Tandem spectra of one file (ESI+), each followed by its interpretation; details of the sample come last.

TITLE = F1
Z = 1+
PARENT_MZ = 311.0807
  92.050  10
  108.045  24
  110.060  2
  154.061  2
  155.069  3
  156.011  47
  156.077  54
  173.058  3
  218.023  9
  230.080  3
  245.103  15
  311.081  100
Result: [M+H]+, C12H14N4O4S, n1c(NS(=O)(=O)c2ccc(N)cc2)cc(OC)nc1OC, Sulfadimethoxine [level 2] A positional isomer or stereoisomer could give the same spectrum. Retention 248 s.
Peak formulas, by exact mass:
92.050 C6H6N+ (piece *c1ccc(N)cc1)
108.045 C6H6NO+
110.060 C6H8NO+
154.061 C6H8N3O2+ (piece *Nc1cc(OC)nc(OC)n1)
156.011 C6H6NO2S+ (piece *S(=O)(=O)c1ccc(N)cc1)
156.077 C6H10N3O2+ (piece *Nc1cc(OC)nc(OC)n1)
218.023 C6H8N3O4S+ (piece *S(=O)(=O)Nc1cc(OC)nc(OC)n1)
245.103 C12H13N4O2+ loss of H2O2S
311.081 precursor

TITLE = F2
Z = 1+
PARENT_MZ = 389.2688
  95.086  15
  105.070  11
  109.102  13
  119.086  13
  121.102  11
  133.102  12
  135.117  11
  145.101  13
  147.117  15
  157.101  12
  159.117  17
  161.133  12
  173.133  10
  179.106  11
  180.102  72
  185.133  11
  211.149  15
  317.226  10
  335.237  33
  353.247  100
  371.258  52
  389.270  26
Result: Ion formula C24H37O4+; adduct and structure open. Retention 255 s.
Peak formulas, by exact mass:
95.086 C7H11+
105.070 C8H9+
109.102 C8H13+
119.086 C9H11+
121.102 C9H13+
133.102 C10H13+
135.117 C10H15+
145.101 C11H13+
147.117 C11H15+
157.101 C12H13+
159.117 C12H15+
161.133 C12H17+
173.133 C13H17+
179.106 C11H15O2+
185.133 C14H17+
211.149 C16H19+
317.226 C24H29+ loss of H8O4
335.237 C24H31O+ loss of 3 H2O
353.247 C24H33O2+ loss of 2 H2O
371.258 C24H35O3+ loss of H2O
389.270 precursor

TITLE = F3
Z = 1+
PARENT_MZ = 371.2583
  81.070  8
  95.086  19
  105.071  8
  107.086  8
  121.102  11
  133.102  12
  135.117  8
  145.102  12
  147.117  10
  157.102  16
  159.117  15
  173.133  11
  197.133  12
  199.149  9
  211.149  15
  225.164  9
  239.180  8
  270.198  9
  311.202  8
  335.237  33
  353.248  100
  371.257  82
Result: Ion formula C24H35O3+; adduct and structure open. Retention 256 s.
Peak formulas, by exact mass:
81.070 C6H9+
95.086 C7H11+
105.071 C8H9+
107.086 C8H11+
121.102 C9H13+
133.102 C10H13+
135.117 C10H15+
145.102 C11H13+
147.117 C11H15+
157.102 C12H13+
159.117 C12H15+
173.133 C13H17+
197.133 C15H17+
199.149 C15H19+
211.149 C16H19+
225.164 C17H21+
239.180 C18H23+
311.202 C21H27O2+ loss of C3H8O
335.237 C24H31O+ loss of 2 H2O
353.248 C24H33O2+ loss of H2O
371.257 precursor

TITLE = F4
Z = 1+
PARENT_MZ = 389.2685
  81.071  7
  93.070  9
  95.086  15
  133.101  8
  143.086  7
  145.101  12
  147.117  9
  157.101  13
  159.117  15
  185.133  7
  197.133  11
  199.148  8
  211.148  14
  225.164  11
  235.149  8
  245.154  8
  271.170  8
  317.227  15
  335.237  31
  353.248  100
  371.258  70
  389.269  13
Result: Ion formula C24H37O4+; adduct and structure open. Retention 261 s.
Peak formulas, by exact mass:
81.071 C6H9+
93.070 C7H9+
95.086 C7H11+
133.101 C10H13+
143.086 C11H11+
145.101 C11H13+
147.117 C11H15+
157.101 C12H13+
159.117 C12H15+
185.133 C14H17+
197.133 C15H17+
199.148 C15H19+
211.148 C16H19+
225.164 C17H21+
245.154 C16H21O2+
271.170 C18H23O2+
317.227 C24H29+ loss of H8O4
335.237 C24H31O+ loss of 3 H2O
353.248 C24H33O2+ loss of 2 H2O
371.258 C24H35O3+ loss of H2O
389.269 precursor

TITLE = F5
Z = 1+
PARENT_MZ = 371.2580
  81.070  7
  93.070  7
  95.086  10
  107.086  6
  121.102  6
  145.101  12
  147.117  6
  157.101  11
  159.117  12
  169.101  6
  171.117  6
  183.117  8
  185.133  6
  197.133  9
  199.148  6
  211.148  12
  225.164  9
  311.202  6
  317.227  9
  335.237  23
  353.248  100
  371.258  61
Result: Ion formula C24H35O3+; adduct and structure open. Class: Steroids and steroid derivatives. Retention 261 s.
Peak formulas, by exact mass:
81.070 C6H9+
93.070 C7H9+
95.086 C7H11+
107.086 C8H11+
121.102 C9H13+
145.101 C11H13+
147.117 C11H15+
157.101 C12H13+
159.117 C12H15+
169.101 C13H13+
171.117 C13H15+
183.117 C14H15+
185.133 C14H17+
197.133 C15H17+
199.148 C15H19+
211.148 C16H19+
225.164 C17H21+
311.202 C21H27O2+ loss of C3H8O
317.227 C24H29+ loss of 3 H2O
335.237 C24H31O+ loss of 2 H2O
353.248 C24H33O2+ loss of H2O
371.258 precursor

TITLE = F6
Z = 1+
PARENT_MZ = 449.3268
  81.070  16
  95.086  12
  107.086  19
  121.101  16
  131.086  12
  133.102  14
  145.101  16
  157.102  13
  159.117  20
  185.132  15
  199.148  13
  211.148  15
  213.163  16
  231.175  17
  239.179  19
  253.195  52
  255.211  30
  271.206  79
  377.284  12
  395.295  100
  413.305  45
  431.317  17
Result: Ion formula C27H45O5+; adduct and structure open. Class: Steroids and steroid derivatives. Retention 264 s.
Peak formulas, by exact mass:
81.070 C6H9+
95.086 C7H11+
107.086 C8H11+
121.101 C9H13+
131.086 C10H11+
133.102 C10H13+
145.101 C11H13+
157.102 C12H13+
159.117 C12H15+
185.132 C14H17+
199.148 C15H19+
211.148 C16H19+
231.175 C16H23O+
255.211 C19H27+
271.206 C19H27O+
377.284 C27H37O+ loss of H8O4
395.295 C27H39O2+ loss of 3 H2O
413.305 C27H41O3+ loss of 2 H2O
431.317 C27H43O4+ loss of H2O

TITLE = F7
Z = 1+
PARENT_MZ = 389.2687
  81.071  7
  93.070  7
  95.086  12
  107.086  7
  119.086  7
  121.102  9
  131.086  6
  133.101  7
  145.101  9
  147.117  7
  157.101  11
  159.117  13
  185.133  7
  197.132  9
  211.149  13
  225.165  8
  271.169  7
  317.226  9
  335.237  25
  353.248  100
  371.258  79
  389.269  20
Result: Ion formula C24H37O4+; adduct and structure open. Retention 267 s.
Peak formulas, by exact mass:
81.071 C6H9+
93.070 C7H9+
95.086 C7H11+
107.086 C8H11+
119.086 C9H11+
121.102 C9H13+
131.086 C10H11+
133.101 C10H13+
145.101 C11H13+
147.117 C11H15+
157.101 C12H13+
159.117 C12H15+
185.133 C14H17+
197.132 C15H17+
211.149 C16H19+
225.165 C17H21+
271.169 C18H23O2+
317.226 C24H29+ loss of H8O4
335.237 C24H31O+ loss of 3 H2O
353.248 C24H33O2+ loss of 2 H2O
371.258 C24H35O3+ loss of H2O
389.269 precursor

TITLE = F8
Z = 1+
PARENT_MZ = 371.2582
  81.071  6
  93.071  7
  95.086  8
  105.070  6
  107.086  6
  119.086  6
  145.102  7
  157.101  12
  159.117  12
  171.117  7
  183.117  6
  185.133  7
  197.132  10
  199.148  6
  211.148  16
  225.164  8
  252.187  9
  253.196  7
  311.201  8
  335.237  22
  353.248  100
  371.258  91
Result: Ion formula C24H35O3+; adduct and structure open. Class: Steroids and steroid derivatives. Retention 267 s.
Peak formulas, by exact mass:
81.071 C6H9+
93.071 C7H9+
95.086 C7H11+
105.070 C8H9+
107.086 C8H11+
119.086 C9H11+
145.102 C11H13+
157.101 C12H13+
159.117 C12H15+
171.117 C13H15+
183.117 C14H15+
185.133 C14H17+
197.132 C15H17+
199.148 C15H19+
211.148 C16H19+
225.164 C17H21+
253.196 C19H25+
311.201 C21H27O2+ loss of C3H8O
335.237 C24H31O+ loss of 2 H2O
353.248 C24H33O2+ loss of H2O
371.258 precursor

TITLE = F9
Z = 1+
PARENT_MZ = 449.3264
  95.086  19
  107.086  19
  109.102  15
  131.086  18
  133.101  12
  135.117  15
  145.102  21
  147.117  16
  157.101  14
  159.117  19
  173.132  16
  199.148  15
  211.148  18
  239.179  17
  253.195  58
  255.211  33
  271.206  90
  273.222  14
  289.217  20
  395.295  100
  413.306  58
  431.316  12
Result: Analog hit: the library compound | CC(CCC(O)CCO)C1CCC2C3C(O)CC4CC(O)CCC4(C)C3CC(O)C12C | [M+H-H2O]+ | delta +27.9949 | +CO. That gives C27H45O5+. The link is tentative. Retention 271 s.
Peak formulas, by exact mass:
95.086 C7H11+
107.086 C8H11+
109.102 C8H13+
131.086 C10H11+
133.101 C10H13+
135.117 C10H15+
145.102 C11H13+
147.117 C11H15+
157.101 C12H13+
159.117 C12H15+
173.132 C13H17+
199.148 C15H19+
211.148 C16H19+
239.179 C18H23+
255.211 C19H27+
271.206 C19H27O+
395.295 C27H39O2+ loss of 3 H2O
413.306 C27H41O3+ loss of 2 H2O

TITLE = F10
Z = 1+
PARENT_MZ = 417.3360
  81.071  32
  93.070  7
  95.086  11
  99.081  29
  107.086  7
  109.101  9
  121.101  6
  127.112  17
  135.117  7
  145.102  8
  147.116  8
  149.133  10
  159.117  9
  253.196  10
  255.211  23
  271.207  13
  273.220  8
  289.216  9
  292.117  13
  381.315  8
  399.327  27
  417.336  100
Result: Ion formula C27H45O3+; adduct and structure open. Retention 272 s.
Peak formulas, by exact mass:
81.071 C6H9+
93.070 C7H9+
95.086 C7H11+
99.081 C6H11O+
107.086 C8H11+
109.101 C8H13+
121.101 C9H13+
127.112 C8H15O+
135.117 C10H15+
145.102 C11H13+
147.116 C11H15+
149.133 C11H17+
159.117 C12H15+
255.211 C19H27+
271.207 C19H27O+
289.216 C19H29O2+
381.315 C27H41O+ loss of 2 H2O
399.327 C27H43O2+ loss of H2O
417.336 precursor

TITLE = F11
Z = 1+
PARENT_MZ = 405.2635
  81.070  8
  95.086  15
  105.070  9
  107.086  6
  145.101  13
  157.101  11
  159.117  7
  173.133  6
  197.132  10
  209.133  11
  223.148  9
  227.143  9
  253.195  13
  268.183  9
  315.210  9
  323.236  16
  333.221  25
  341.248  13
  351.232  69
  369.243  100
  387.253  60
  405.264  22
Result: Ion formula C24H37O5+; adduct and structure open. Retention 273 s.
Peak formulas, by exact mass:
81.070 C6H9+
95.086 C7H11+
105.070 C8H9+
107.086 C8H11+
145.101 C11H13+
157.101 C12H13+
159.117 C12H15+
173.133 C13H17+
197.132 C15H17+
209.133 C16H17+
227.143 C16H19O+
253.195 C19H25+
333.221 C24H29O+ loss of H8O4
341.248 C23H33O2+ loss of CH2O2 + H2O
351.232 C24H31O2+ loss of 3 H2O
369.243 C24H33O3+ loss of 2 H2O
387.253 C24H35O4+ loss of H2O
405.264 precursor

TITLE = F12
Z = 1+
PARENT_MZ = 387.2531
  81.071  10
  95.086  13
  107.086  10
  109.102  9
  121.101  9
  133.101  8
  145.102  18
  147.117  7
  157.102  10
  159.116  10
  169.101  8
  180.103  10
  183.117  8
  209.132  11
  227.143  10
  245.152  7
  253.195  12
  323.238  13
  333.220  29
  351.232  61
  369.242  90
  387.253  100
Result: Ion formula C24H35O4+; adduct and structure open. Retention 273 s.
Peak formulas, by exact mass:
81.071 C6H9+
95.086 C7H11+
107.086 C8H11+
109.102 C8H13+
121.101 C9H13+
133.101 C10H13+
145.102 C11H13+
147.117 C11H15+
157.102 C12H13+
159.116 C12H15+
169.101 C13H13+
183.117 C14H15+
209.132 C16H17+
227.143 C16H19O+
253.195 C19H25+
323.238 C23H31O+ loss of CH2O2 + H2O
351.232 C24H31O2+ loss of 2 H2O
369.242 C24H33O3+ loss of H2O
387.253 precursor

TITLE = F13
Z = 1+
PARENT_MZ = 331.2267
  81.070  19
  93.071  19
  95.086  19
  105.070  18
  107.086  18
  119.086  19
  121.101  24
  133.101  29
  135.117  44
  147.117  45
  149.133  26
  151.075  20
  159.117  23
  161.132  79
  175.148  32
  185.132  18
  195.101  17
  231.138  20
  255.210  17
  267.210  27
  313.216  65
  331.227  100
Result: Level 3: related to the [M+H-H2O]+ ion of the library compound, CC(CC(=O)O)C1CCC2C3CC(O)C4CC(O)CCC4(C)C3CCC12C, with -C2H6 (-30.0470 Da). That gives C21H31O3+. The link is tentative. Retention 274 s.
Peak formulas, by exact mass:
95.086 C7H11+
105.070 C8H9+
107.086 C8H11+
119.086 C9H11+
121.101 C9H13+
133.101 C10H13+
135.117 C10H15+
147.117 C11H15+
149.133 C11H17+
151.075 C9H11O2+
159.117 C12H15+
161.132 C12H17+
175.148 C13H19+
185.132 C14H17+
231.138 C15H19O2+
313.216 C21H29O2+ loss of H2O
331.227 precursor

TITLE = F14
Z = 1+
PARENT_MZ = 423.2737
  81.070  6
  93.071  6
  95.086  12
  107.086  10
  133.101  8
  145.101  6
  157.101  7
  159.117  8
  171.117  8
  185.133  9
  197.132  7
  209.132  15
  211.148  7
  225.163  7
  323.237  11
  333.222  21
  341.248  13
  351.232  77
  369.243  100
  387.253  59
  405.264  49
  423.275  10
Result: Level 3: related to the [M+H]+ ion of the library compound, CCC(CO)OC(=O)CCC(C)C1CCC2C3C(=O)CC4CC(O)CCC4(C)C3CC(=O)C12C, with -C4H6 (-54.0470 Da). That gives C24H38O6 ([M+H]+). The formula is firmer than the structure. Retention 275 s.
Peak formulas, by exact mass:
93.071 C7H9+
95.086 C7H11+
107.086 C8H11+
133.101 C10H13+
145.101 C11H13+
157.101 C12H13+
159.117 C12H15+
171.117 C13H15+
185.133 C14H17+
209.132 C16H17+
211.148 C16H19+
323.237 C23H31O+
333.222 C24H29O+ loss of H10O5
341.248 C23H33O2+ loss of CH6O4
351.232 C24H31O2+ loss of H8O4
369.243 C24H33O3+ loss of 3 H2O
387.253 C24H35O4+ loss of 2 H2O
405.264 C24H37O5+ loss of H2O
423.275 precursor

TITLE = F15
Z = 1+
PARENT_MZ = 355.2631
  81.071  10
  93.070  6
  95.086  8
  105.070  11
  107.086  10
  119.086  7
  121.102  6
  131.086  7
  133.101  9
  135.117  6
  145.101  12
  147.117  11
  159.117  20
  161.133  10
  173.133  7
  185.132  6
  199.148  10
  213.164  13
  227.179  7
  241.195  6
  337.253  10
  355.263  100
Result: Ion formula C24H35O2+; adduct and structure open. Retention 276 s.
Peak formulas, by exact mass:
81.071 C6H9+
93.070 C7H9+
95.086 C7H11+
105.070 C8H9+
107.086 C8H11+
119.086 C9H11+
121.102 C9H13+
131.086 C10H11+
133.101 C10H13+
135.117 C10H15+
145.101 C11H13+
147.117 C11H15+
159.117 C12H15+
161.133 C12H17+
173.133 C13H17+
185.132 C14H17+
199.148 C15H19+
213.164 C16H21+
227.179 C17H23+
241.195 C18H25+
337.253 C24H33O+ loss of H2O
355.263 precursor

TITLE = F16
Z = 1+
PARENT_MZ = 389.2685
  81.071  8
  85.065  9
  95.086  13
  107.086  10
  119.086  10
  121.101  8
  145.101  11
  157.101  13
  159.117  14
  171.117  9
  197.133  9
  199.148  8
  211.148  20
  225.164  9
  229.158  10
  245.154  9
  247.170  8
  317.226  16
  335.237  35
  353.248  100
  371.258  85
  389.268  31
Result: Ion formula C24H37O4+; adduct and structure open. Retention 277 s.
Peak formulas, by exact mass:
81.071 C6H9+
85.065 C5H9O+
95.086 C7H11+
107.086 C8H11+
119.086 C9H11+
121.101 C9H13+
145.101 C11H13+
157.101 C12H13+
159.117 C12H15+
171.117 C13H15+
197.133 C15H17+
199.148 C15H19+
211.148 C16H19+
225.164 C17H21+
229.158 C16H21O+
245.154 C16H21O2+
247.170 C16H23O2+
317.226 C24H29+ loss of H8O4
335.237 C24H31O+ loss of 3 H2O
353.248 C24H33O2+ loss of 2 H2O
371.258 C24H35O3+ loss of H2O
389.268 precursor

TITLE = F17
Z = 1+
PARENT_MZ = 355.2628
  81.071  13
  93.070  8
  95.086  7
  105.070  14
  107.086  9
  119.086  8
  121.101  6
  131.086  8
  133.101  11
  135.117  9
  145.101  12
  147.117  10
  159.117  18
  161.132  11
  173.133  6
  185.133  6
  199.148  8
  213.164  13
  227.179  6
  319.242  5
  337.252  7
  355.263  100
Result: Ion formula C24H35O2+; adduct and structure open. Possibly formed in the source. Retention 282 s.
Peak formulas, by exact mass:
81.071 C6H9+
93.070 C7H9+
95.086 C7H11+
105.070 C8H9+
107.086 C8H11+
119.086 C9H11+
121.101 C9H13+
131.086 C10H11+
133.101 C10H13+
135.117 C10H15+
145.101 C11H13+
147.117 C11H15+
159.117 C12H15+
161.132 C12H17+
173.133 C13H17+
185.133 C14H17+
199.148 C15H19+
213.164 C16H21+
227.179 C17H23+
319.242 C24H31+ loss of 2 H2O
337.252 C24H33O+ loss of H2O
355.263 precursor

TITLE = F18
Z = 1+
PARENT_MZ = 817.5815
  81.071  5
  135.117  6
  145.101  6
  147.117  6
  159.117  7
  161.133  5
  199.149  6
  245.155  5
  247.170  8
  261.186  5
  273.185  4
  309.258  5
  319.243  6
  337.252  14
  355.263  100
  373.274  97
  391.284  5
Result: Ion formula C48H81O10+; adduct and structure open. Retention 284 s.
Structure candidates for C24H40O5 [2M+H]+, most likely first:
Muricholic acid, CC(CCC(=O)O)C1CCC2C3C(O)C(O)C4CC(O)CCC4(C)C3CCC12C 0.30
other 0.70
Peak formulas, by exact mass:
81.071 C6H9+
135.117 C10H15+
145.101 C11H13+
147.117 C11H15+
159.117 C12H15+
161.133 C12H17+
199.149 C15H19+
245.155 C16H21O2+
247.170 C16H23O2+
261.186 C17H25O2+
273.185 C18H25O2+
309.258 C23H33+
319.243 C24H31+
337.252 C24H33O+
355.263 C24H35O2+
373.274 C24H37O3+
391.284 C24H39O4+

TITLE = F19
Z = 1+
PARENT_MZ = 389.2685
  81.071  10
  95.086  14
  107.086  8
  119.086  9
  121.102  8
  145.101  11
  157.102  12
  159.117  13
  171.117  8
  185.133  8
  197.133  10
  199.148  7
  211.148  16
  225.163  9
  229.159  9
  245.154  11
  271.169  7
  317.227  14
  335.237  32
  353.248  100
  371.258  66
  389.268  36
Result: Ion formula C24H37O4+; adduct and structure open. Retention 286 s.
Peak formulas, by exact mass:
81.071 C6H9+
95.086 C7H11+
107.086 C8H11+
119.086 C9H11+
121.102 C9H13+
145.101 C11H13+
157.102 C12H13+
159.117 C12H15+
171.117 C13H15+
185.133 C14H17+
197.133 C15H17+
199.148 C15H19+
211.148 C16H19+
225.163 C17H21+
229.159 C16H21O+
245.154 C16H21O2+
271.169 C18H23O2+
317.227 C24H29+ loss of H8O4
335.237 C24H31O+ loss of 3 H2O
353.248 C24H33O2+ loss of 2 H2O
371.258 C24H35O3+ loss of H2O
389.268 precursor

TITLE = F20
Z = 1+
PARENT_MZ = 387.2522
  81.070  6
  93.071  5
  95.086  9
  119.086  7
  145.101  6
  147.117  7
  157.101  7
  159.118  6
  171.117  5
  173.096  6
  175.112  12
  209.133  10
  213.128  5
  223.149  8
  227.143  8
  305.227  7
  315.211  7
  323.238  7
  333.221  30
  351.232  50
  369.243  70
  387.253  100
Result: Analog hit: 3alpha,6beta,7beta,12alpha-Tetrahydroxy-5beta-cholan-24-oic Acid | CC(CCC(=O)O)C1CCC2C3C(O)C(O)C4CC(O)CCC4(C)C3CC(O)C12C | [M+H-2H2O]+ | delta -2.0157 | -H2. That gives C24H35O4+. The scaffold is a hypothesis. Retention 288 s.
Peak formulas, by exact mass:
93.071 C7H9+
95.086 C7H11+
119.086 C9H11+
145.101 C11H13+
147.117 C11H15+
157.101 C12H13+
159.118 C12H15+
171.117 C13H15+
173.096 C12H13O+
175.112 C12H15O+
209.133 C16H17+
213.128 C15H17O+
223.149 C17H19+
227.143 C16H19O+
305.227 C23H29+ loss of CH6O4
315.211 C24H27+ loss of H8O4
323.238 C23H31O+ loss of CH2O2 + H2O
333.221 C24H29O+ loss of 3 H2O
351.232 C24H31O2+ loss of 2 H2O
369.243 C24H33O3+ loss of H2O
387.253 precursor

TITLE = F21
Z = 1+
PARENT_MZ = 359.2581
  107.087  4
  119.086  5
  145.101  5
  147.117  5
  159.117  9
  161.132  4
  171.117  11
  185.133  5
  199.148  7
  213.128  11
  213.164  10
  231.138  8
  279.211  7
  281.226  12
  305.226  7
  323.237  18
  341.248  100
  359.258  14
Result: Ion formula C23H35O3+; adduct and structure open. Class: Steroids and steroid derivatives. Retention 290 s.
Peak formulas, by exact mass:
119.086 C9H11+
145.101 C11H13+
147.117 C11H15+
159.117 C12H15+
161.132 C12H17+
171.117 C13H15+
185.133 C14H17+
199.148 C15H19+
213.128 C15H17O+
213.164 C16H21+
231.138 C15H19O2+
279.211 C21H27+ loss of C2H8O3
281.226 C21H29+ loss of C2H6O3
305.226 C23H29+ loss of 3 H2O
323.237 C23H31O+ loss of 2 H2O
341.248 C23H33O2+ loss of H2O
359.258 precursor

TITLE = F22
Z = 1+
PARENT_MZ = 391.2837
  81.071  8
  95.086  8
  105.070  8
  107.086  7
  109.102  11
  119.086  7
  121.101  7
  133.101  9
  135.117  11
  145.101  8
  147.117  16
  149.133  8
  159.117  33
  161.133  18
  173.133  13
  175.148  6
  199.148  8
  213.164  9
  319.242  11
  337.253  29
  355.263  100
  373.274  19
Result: Ion C24H39O4+, likely [M+H]+ of C24H38O4; structure open. Retention 291 s.
Structure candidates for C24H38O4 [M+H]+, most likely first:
CC(CCC(=O)O)C1CCC2C3CC(=O)C4CC(O)CCC4(C)C3CCC12C 0.09
3beta,7beta-Dihydroxychol-5-en-24-oic Acid, CC(CCC(=O)O)C1CCC2C3C(O)C=C4CC(O)CCC4(C)C3CCC12C 0.05
other 0.86
Peak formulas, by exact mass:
81.071 C6H9+
95.086 C7H11+
105.070 C8H9+
107.086 C8H11+
109.102 C8H13+
119.086 C9H11+
121.101 C9H13+
133.101 C10H13+
135.117 C10H15+
145.101 C11H13+
147.117 C11H15+
149.133 C11H17+
159.117 C12H15+
161.133 C12H17+
173.133 C13H17+
175.148 C13H19+
199.148 C15H19+
213.164 C16H21+
319.242 C24H31+ loss of H8O4
337.253 C24H33O+ loss of 3 H2O
355.263 C24H35O2+ loss of 2 H2O
373.274 C24H37O3+ loss of H2O

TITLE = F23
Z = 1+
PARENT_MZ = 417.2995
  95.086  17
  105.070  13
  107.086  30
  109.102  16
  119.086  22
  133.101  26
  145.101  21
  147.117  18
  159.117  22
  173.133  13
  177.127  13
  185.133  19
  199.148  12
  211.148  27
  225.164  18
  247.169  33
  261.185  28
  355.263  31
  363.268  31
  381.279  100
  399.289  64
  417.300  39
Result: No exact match. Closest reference: 2b-Hydroxycholate, CC(CCC(=O)O)C1CCC2C3C(O)CC4CC(O)C(O)CC4(C)C3CC(O)C12C ([M+H-2H2O]+ 389.2686), shifted by +28.0313 (+C2H4). That gives C26H41O4+. The formula is firmer than the structure. Retention 292 s.
Peak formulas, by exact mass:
95.086 C7H11+
105.070 C8H9+
107.086 C8H11+
119.086 C9H11+
133.101 C10H13+
145.101 C11H13+
147.117 C11H15+
159.117 C12H15+
173.133 C13H17+
185.133 C14H17+
199.148 C15H19+
211.148 C16H19+
225.164 C17H21+
247.169 C16H23O2+
261.185 C17H25O2+
363.268 C26H35O+ loss of 3 H2O
381.279 C26H37O2+ loss of 2 H2O
399.289 C26H39O3+ loss of H2O
417.300 precursor

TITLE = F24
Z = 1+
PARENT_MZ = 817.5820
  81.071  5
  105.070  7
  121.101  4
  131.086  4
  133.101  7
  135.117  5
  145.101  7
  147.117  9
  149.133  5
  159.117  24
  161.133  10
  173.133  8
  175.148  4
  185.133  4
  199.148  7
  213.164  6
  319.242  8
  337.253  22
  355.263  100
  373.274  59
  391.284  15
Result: Ion formula C48H81O10+; adduct and structure open. Retention 295 s.
Structure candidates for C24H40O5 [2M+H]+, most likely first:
Muricholic acid, CC(CCC(=O)O)C1CCC2C3C(O)C(O)C4CC(O)CCC4(C)C3CCC12C 0.30
other 0.70
Peak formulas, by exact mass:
81.071 C6H9+
105.070 C8H9+
121.101 C9H13+
131.086 C10H11+
133.101 C10H13+
135.117 C10H15+
145.101 C11H13+
147.117 C11H15+
149.133 C11H17+
159.117 C12H15+
161.133 C12H17+
173.133 C13H17+
175.148 C13H19+
185.133 C14H17+
199.148 C15H19+
213.164 C16H21+
319.242 C24H31+
337.253 C24H33O+
355.263 C24H35O2+
373.274 C24H37O3+
391.284 C24H39O4+

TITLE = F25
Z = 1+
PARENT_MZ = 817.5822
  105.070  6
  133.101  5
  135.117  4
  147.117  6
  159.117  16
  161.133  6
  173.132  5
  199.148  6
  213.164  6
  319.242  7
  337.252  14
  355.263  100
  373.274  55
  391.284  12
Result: Ion formula C48H81O10+; adduct and structure open. Class: Steroids and steroid derivatives. Retention 300 s.
Structure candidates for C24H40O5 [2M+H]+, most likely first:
Muricholic acid, CC(CCC(=O)O)C1CCC2C3C(O)C(O)C4CC(O)CCC4(C)C3CCC12C 0.30
other 0.70
Peak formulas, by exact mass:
105.070 C8H9+
133.101 C10H13+
135.117 C10H15+
147.117 C11H15+
159.117 C12H15+
161.133 C12H17+
173.132 C13H17+
199.148 C15H19+
213.164 C16H21+
319.242 C24H31+
337.252 C24H33O+
355.263 C24H35O2+
373.274 C24H37O3+
391.284 C24H39O4+

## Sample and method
Organism: Mus musculus
Instrument: Q Exactive
This injection: treatment: iron-deficient diet; time: day 75; method: C18 reverse phase, ESI positive, Q Exactive, microflow; diet phase: returned to normal diet; material: feces; extract: methanol-water (4:1); health: healthy
Project: 09182020 Mouse diet study microflow
